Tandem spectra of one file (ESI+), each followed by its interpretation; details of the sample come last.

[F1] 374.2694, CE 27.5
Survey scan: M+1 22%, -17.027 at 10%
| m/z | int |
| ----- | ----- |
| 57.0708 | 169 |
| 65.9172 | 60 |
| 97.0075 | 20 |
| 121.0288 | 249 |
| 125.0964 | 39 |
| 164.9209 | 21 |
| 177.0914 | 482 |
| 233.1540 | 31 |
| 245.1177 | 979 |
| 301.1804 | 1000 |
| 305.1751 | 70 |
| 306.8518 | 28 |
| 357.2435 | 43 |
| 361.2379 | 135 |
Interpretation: Ion formula C23H36NO3+; adduct and structure open. Elutes at 4.1 min.
Fragment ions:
m/z 357.2435 C23H33O3+ (loss of NH3)
m/z 301.1804 C19H25O3+ (loss of C4H11N)
m/z 245.1177 C15H17O3+ (loss of C8H19N)
m/z 177.0914 C11H13O2+ (loss of C12H23NO)
m/z 121.0288 C7H5O2+
m/z 57.0708 C4H9+

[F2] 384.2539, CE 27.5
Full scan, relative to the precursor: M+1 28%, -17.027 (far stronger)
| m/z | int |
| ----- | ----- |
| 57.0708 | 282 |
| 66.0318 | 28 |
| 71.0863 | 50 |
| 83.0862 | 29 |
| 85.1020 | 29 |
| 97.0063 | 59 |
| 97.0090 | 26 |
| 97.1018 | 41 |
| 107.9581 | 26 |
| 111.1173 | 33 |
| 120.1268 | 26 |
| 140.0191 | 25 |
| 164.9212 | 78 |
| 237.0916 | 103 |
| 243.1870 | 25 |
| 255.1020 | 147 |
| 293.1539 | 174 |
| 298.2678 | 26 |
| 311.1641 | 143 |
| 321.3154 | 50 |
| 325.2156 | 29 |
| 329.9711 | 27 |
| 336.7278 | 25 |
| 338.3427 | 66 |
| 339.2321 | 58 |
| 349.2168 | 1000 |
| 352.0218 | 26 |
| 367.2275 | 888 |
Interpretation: Likely formula C24H30O3 ([M+NH4]+, ion C24H34NO3+). Elutes at 4.2 min.
Fragment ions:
m/z 367.2275 C24H31O3+ (loss of NH3)
m/z 349.2168 C24H29O2+ (loss of H2O + NH3)
m/z 339.2321 C23H31O2+ (loss of CH3NO)
m/z 311.1641 C20H23O3+ (loss of C4H11N)
m/z 255.1020 C16H15O3+ (loss of C8H19N)
m/z 97.1018 C7H13+
m/z 71.0863 C5H11+
m/z 57.0708 C4H9+

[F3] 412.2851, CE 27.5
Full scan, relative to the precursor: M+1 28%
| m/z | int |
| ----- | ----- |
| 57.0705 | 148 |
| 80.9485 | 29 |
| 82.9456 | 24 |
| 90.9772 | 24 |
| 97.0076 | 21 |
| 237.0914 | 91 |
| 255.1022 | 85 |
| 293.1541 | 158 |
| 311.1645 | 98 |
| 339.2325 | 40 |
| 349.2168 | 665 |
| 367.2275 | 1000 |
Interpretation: Formula only (level 4): ion C26H38NO3+; adduct uncertain. Elutes at 4.2 min.
Fragment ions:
m/z 367.2275 C24H31O3+ (loss of C2H7N)
m/z 349.2168 C24H29O2+ (loss of C2H9NO)
m/z 339.2325 C23H31O2+ (loss of C3H7NO)
m/z 311.1645 C20H23O3+ (loss of C6H15N)
m/z 255.1022 C16H15O3+ (loss of C10H23N)
m/z 57.0705 C4H9+

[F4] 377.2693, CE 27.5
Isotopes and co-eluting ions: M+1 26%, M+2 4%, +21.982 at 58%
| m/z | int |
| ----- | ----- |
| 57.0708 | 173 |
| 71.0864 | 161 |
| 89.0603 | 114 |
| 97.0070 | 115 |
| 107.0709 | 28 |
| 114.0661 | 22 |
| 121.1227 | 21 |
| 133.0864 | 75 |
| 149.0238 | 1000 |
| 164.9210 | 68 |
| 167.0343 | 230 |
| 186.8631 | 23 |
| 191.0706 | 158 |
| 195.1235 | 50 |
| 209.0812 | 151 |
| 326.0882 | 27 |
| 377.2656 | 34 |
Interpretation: Likely formula C23H36O4 ([M+H]+, ion C23H37O4+). Likely class: Benzene and substituted derivatives. Elutes at 5.1 min.
Fragment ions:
m/z 377.2656 C23H37O4+ (precursor)
m/z 209.0812 C11H13O4+ (loss of C12H24)
m/z 191.0706 C11H11O3+ (loss of C12H26O)
m/z 167.0343 C8H7O4+
m/z 149.0238 C8H5O3+
m/z 71.0864 C5H11+
m/z 57.0708 C4H9+
Candidates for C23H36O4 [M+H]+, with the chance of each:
11% 2-O-dodecyl 1-O-propyl benzene-1,2-dicarboxylate, CCCCCCCCCCCCOC(=O)c1ccccc1C(=O)OCCC
5% CCCCCCCCCCCCOC(=O)c1ccc(C(=O)OCCC)cc1 (in silico)
84% none of these

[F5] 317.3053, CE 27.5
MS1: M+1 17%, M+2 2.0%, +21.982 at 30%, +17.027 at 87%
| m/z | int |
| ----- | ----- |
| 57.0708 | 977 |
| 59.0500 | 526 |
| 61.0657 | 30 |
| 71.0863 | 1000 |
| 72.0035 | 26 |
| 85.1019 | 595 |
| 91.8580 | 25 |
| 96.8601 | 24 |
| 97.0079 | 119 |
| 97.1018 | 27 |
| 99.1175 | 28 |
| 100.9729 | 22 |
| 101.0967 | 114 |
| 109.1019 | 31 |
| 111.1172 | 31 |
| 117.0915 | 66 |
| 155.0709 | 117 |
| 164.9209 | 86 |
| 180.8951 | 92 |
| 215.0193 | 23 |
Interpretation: Likely formula C19H40O3 ([M+H]+, ion C19H41O3+). Likely class: Organooxygen compounds. Elutes at 5.2 min.
Fragment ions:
m/z 117.0915 C6H13O2+
m/z 101.0967 C6H13O+
m/z 85.1019 C6H13+
m/z 71.0863 C5H11+
m/z 59.0500 C3H7O+
m/z 57.0708 C4H9+

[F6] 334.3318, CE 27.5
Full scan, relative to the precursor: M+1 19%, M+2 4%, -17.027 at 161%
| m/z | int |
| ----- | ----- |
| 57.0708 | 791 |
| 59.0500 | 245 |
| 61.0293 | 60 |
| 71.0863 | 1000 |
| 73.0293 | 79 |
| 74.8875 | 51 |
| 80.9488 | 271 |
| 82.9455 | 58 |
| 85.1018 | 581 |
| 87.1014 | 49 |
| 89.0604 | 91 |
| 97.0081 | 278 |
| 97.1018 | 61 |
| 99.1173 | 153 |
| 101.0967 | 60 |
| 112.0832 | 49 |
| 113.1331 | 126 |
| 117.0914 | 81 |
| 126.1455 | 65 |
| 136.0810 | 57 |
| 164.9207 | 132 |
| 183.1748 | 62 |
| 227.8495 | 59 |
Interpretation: Ion formula C19H44NO3+; adduct and structure open. Another ion of the same compound would help confirm this. Elutes at 5.3 min.
Fragment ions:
m/z 183.1748 C12H23O+ (loss of C7H21NO2)
m/z 117.0914 C6H13O2+
m/z 113.1331 C8H17+
m/z 101.0967 C6H13O+
m/z 99.1173 C7H15+
m/z 97.1018 C7H13+
m/z 85.1018 C6H13+
m/z 73.0293 C3H5O2+
m/z 71.0863 C5H11+
m/z 61.0293 C2H5O2+
m/z 59.0500 C3H7O+
m/z 57.0708 C4H9+

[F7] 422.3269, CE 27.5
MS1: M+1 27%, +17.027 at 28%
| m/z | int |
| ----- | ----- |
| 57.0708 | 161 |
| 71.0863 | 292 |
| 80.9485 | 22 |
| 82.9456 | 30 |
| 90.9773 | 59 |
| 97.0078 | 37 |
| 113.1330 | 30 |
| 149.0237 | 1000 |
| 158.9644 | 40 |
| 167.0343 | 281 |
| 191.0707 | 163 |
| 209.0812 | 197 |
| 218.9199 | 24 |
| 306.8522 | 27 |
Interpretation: Likely formula C25H40O4 ([M+NH4]+, ion C25H44NO4+). Likely class: Benzene and substituted derivatives. Elutes at 5.6 min.
Fragment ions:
m/z 209.0812 C11H13O4+
m/z 191.0707 C11H11O3+
m/z 167.0343 C8H7O4+
m/z 149.0237 C8H5O3+
m/z 71.0863 C5H11+
m/z 57.0708 C4H9+
Candidates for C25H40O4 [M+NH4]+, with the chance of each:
19% 1-O-propyl 4-O-tetradecyl benzene-1,4-dicarboxylate, CCCCCCCCCCCCCCOC(=O)c1ccc(C(=O)OCCC)cc1
81% none of these

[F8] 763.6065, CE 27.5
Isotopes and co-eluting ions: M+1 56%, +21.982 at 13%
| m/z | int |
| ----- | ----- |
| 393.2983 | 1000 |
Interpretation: Ion formula C44H84NaO8+; adduct and structure open. Likely class: Fatty Acyls. Elutes at 5.8 min.
Fragment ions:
m/z 393.2983 C22H42NaO4+

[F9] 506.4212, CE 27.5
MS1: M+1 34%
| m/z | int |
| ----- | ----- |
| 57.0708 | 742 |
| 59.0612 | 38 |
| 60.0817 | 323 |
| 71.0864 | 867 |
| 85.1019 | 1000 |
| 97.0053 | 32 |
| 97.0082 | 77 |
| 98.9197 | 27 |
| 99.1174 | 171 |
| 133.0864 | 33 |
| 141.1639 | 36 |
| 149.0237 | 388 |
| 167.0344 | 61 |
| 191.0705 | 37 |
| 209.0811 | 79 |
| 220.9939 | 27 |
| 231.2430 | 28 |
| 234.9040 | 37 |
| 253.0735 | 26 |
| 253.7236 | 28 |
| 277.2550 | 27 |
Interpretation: Ion formula C31H56NO4+; adduct and structure open. Elutes at 7.8 min.
Fragment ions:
m/z 209.0811 C11H13O4+
m/z 167.0344 C8H7O4+
m/z 149.0237 C8H5O3+
m/z 99.1174 C7H15+
m/z 85.1019 C6H13+
m/z 71.0864 C5H11+
m/z 57.0708 C4H9+

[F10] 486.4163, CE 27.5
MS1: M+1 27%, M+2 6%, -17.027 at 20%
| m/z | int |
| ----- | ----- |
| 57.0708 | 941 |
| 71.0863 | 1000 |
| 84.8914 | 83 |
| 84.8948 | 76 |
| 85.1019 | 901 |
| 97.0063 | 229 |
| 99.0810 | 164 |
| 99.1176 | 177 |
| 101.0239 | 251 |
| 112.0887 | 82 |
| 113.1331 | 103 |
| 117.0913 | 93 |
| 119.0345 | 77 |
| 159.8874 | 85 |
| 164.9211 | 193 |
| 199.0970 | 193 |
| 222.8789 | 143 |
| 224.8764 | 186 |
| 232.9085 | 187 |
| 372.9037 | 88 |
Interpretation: Likely formula C28H52O5 ([M+NH4]+, ion C28H56NO5+). Elutes at 8.6 min.
Fragment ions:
m/z 199.0970 C10H15O4+
m/z 119.0345 C4H7O4+
m/z 117.0913 C6H13O2+
m/z 113.1331 C8H17+
m/z 101.0239 C4H5O3+
m/z 99.1176 C7H15+
m/z 99.0810 C6H11O+
m/z 85.1019 C6H13+
m/z 71.0863 C5H11+
m/z 57.0708 C4H9+

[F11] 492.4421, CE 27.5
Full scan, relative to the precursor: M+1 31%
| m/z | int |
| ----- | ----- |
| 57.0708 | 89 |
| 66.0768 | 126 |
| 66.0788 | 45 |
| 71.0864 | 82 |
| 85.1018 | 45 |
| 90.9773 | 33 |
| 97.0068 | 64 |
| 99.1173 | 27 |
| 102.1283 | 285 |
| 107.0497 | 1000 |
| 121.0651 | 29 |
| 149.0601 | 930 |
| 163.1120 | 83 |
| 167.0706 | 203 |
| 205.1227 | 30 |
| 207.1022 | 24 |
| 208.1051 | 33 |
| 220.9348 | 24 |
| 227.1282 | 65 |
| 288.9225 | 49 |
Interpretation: Ion formula C31H58NO3+; adduct and structure open. Likely class: Fatty Acyls. Elutes at 10.5 min.
Fragment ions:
m/z 167.0706 C9H11O3+
m/z 163.1120 C11H15O+
m/z 149.0601 C9H9O2+
m/z 107.0497 C7H7O+
m/z 85.1018 C6H13+
m/z 71.0864 C5H11+
m/z 57.0708 C4H9+

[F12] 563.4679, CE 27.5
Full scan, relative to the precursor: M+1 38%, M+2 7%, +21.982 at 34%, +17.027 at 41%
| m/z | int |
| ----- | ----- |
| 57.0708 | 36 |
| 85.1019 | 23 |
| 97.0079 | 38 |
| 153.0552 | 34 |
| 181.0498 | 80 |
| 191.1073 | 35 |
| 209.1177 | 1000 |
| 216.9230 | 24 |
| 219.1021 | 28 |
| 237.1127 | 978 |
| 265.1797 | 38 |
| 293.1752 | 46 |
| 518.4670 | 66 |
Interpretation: Likely formula C35H62O5 ([M+H]+, ion C35H63O5+). Elutes at 10.7 min.
Fragment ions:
m/z 293.1752 C17H25O4+
m/z 237.1127 C13H17O4+
m/z 209.1177 C12H17O3+
m/z 181.0498 C9H9O4+

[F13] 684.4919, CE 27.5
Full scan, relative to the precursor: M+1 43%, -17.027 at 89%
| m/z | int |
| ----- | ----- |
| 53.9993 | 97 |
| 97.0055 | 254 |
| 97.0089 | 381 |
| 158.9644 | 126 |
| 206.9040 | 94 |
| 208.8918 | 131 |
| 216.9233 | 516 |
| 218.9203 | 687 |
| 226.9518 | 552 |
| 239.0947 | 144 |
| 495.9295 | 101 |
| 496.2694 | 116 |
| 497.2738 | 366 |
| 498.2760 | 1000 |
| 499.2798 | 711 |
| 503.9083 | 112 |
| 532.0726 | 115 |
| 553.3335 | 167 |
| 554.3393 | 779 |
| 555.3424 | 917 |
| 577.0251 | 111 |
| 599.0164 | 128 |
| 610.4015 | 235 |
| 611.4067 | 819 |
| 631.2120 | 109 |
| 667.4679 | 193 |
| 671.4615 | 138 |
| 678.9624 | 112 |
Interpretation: Unknown. Elutes at 10.8 min.

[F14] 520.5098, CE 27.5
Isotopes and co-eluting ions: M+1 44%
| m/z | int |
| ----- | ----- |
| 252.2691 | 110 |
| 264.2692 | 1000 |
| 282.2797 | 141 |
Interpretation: Cer 18:1;O2/16:0, C34H67NO3, [M+H-H2O]+; ceramide by its class-specific fragments. Elutes at 11.3 min.
Fragment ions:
m/z 282.2797 C18H36NO+
m/z 264.2692 C18H34N+
m/z 252.2691 C17H34N+

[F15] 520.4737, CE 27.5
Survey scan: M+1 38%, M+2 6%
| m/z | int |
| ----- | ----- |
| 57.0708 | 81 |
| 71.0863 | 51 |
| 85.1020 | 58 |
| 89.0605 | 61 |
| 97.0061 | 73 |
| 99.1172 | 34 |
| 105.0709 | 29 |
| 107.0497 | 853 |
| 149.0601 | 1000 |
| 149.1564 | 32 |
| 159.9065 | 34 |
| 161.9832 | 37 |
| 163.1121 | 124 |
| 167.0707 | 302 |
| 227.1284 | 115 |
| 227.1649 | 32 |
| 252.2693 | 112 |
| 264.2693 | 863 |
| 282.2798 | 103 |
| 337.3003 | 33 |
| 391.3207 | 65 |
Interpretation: Lipid: Cer 18:1;O2/15:2 (C33H61NO3, [M+H]+). Elutes at 11.5 min.
Fragment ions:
m/z 391.3207 C25H43O3+ (loss of C8H19N)
m/z 282.2798 C18H36NO+
m/z 264.2693 C18H34N+
m/z 252.2693 C17H34N+
m/z 167.0707 C9H11O3+
m/z 163.1121 C11H15O+
m/z 149.0601 C9H9O2+
m/z 107.0497 C7H7O+
m/z 85.1020 C6H13+
m/z 71.0863 C5H11+
m/z 57.0708 C4H9+

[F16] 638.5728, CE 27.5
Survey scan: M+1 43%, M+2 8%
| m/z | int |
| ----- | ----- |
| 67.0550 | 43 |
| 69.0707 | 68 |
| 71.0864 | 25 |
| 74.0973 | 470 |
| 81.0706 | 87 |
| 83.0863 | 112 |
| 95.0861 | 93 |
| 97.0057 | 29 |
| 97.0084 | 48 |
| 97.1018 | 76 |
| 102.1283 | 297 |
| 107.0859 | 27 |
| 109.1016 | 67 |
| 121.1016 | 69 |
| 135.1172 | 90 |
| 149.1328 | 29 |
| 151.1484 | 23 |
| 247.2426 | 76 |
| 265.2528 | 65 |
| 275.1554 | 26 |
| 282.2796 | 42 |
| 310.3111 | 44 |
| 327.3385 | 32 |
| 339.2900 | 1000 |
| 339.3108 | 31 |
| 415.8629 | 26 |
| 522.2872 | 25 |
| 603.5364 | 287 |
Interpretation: Ion formula C39H76NO5+; adduct and structure open. Likely class: Glycerolipids. Elutes at 13.5 min.
Fragment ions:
m/z 603.5364 C39H71O4+ (loss of H2O + NH3)
m/z 339.2900 C21H39O3+
m/z 310.3111 C20H40NO+
m/z 282.2796 C18H36NO+
m/z 265.2528 C18H33O+
m/z 247.2426 C18H31+
m/z 135.1172 C10H15+
m/z 121.1016 C9H13+
m/z 109.1016 C8H13+
m/z 97.1018 C7H13+
m/z 95.0861 C7H11+
m/z 83.0863 C6H11+
m/z 81.0706 C6H9+
m/z 69.0707 C5H9+
m/z 67.0550 C5H7+

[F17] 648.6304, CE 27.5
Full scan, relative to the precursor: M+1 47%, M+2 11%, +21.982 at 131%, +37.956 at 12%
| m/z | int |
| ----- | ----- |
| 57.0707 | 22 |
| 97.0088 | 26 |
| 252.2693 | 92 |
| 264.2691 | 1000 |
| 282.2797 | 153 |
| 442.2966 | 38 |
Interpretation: ceramide; Cer 18:1;O2/24:1; C42H81NO3; [M+H]+. Elutes at 15.2 min.
Fragment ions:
m/z 282.2797 C18H36NO+
m/z 264.2691 C18H34N+
m/z 252.2693 C17H34N+

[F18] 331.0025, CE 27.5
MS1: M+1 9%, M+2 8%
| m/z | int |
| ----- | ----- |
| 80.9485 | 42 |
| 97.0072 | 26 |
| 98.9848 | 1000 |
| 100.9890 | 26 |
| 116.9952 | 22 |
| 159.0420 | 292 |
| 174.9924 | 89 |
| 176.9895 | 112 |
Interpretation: No annotation. Elutes at 15.6 min.

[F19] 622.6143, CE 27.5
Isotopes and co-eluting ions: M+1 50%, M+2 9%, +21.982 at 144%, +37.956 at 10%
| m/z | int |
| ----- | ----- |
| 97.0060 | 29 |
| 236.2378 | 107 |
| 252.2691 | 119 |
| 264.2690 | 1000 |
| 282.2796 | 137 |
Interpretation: Lipid: Cer 18:1;O2/22:0 (C40H79NO3, [M+H]+). Double-bond positions are not determined. Elutes at 15.7 min.
Fragment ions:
m/z 282.2796 C18H36NO+
m/z 264.2690 C18H34N+
m/z 252.2691 C17H34N+
m/z 236.2378 C16H30N+

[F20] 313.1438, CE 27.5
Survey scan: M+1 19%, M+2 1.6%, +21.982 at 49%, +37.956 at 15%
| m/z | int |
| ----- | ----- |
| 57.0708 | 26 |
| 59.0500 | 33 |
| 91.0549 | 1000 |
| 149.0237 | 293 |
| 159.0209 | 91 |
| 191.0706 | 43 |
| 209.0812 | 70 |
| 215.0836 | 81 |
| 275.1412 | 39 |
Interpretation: Ion formula C19H21O4+; adduct and structure open. Likely class: Benzene and substituted derivatives. Elutes at 16.1 min.
Fragment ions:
m/z 209.0812 C11H13O4+ (loss of C8H8)
m/z 191.0706 C11H11O3+ (loss of C8H10O)
m/z 149.0237 C8H5O3+ (loss of C11H16O)
m/z 91.0549 C7H7+

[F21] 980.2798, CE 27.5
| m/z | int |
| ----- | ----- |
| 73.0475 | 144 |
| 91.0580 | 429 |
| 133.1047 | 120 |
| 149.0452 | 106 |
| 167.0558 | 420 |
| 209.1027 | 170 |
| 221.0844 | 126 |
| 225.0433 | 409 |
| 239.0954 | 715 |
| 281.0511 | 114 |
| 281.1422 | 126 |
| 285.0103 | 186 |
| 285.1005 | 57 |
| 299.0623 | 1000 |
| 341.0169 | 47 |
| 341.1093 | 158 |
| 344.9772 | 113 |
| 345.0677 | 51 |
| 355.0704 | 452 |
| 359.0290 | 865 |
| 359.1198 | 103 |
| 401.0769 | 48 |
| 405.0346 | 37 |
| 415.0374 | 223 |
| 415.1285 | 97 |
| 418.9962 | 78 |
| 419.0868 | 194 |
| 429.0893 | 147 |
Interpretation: No annotation. Elutes at 16.2 min.

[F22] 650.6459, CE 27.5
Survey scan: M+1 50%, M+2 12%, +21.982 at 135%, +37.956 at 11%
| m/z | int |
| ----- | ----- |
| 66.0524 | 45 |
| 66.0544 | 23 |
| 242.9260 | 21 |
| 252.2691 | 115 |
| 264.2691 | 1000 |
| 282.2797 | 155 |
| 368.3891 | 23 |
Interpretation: Fragments are those of a ceramide. Mass fits Cer 18:1;O2/24:0, C42H83NO3, as [M+H]+. Double-bond positions are not determined. Elutes at 16.9 min.
Fragment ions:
m/z 282.2797 C18H36NO+
m/z 264.2691 C18H34N+
m/z 252.2691 C17H34N+

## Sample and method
Organism: Homo sapiens
Mass spectrometer: Thermo Q Exactive Orbitrap
Strain: TERT-hWA
Method: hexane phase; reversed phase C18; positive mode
Material: Adipocyte spheroids
Time: day 0
Extract: hexane phase
Treatment: adipogenic differentiation cocktail
Study: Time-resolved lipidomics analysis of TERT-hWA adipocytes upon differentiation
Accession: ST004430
